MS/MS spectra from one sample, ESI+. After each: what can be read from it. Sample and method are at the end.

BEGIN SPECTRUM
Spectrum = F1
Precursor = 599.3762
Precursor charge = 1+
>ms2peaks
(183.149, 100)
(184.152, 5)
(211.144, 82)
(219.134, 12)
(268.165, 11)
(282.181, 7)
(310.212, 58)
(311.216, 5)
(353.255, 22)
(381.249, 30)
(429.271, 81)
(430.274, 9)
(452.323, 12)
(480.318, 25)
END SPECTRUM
Likely formula C28H50N6O8 ([M+H]+, ion C28H51N6O8+). Retention time: 191 s.
Peak formulas, by exact mass: 183.149 C10H19N2O+; 211.144 C11H19N2O2+; 219.134 C9H19N2O4+; 268.165 C13H22N3O3+; 282.181 C14H24N3O3+; 310.212 C16H28N3O3+; 429.271 C20H37N4O6+; 480.318 C24H42N5O5+

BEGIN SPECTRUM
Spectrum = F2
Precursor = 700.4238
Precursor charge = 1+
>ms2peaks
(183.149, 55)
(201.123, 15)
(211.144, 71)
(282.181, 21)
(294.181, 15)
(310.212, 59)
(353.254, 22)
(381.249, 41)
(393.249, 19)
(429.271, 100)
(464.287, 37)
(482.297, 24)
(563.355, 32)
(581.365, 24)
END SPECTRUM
Likely formula C32H57N7O10 ([M+H]+, ion C32H58N7O10+). Retention time: 194 s.
Peak formulas, by exact mass: 183.149 C10H19N2O+; 201.123 C9H17N2O3+; 211.144 C11H19N2O2+; 282.181 C14H24N3O3+; 294.181 C15H24N3O3+; 310.212 C16H28N3O3+; 581.365 C28H49N6O7+

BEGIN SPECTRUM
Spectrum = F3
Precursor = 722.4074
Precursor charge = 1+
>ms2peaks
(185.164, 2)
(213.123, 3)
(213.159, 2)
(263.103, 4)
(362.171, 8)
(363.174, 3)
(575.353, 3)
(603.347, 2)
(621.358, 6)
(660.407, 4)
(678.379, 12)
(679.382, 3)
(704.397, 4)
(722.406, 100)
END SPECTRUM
Likely formula C32H57N7O10 ([M+Na]+, ion C32H57N7NaO10+). Another ion of the same compound would help confirm this. Retention time: 194 s.
Peak formulas, by exact mass: 185.164 C10H21N2O+; 213.123 C10H17N2O3+; 213.159 C11H21N2O2+; 660.407 C31H55N7NaO7+; 704.397 C32H55N7NaO9+; 722.406 C32H57N7NaO10+ (precursor)

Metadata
Sample origin: Streptomyces sp.
MS platform: Q Exactive
Time: 14 days
Material: culture extract
Medium: ISP-2 agar
Extract: methanol
Method: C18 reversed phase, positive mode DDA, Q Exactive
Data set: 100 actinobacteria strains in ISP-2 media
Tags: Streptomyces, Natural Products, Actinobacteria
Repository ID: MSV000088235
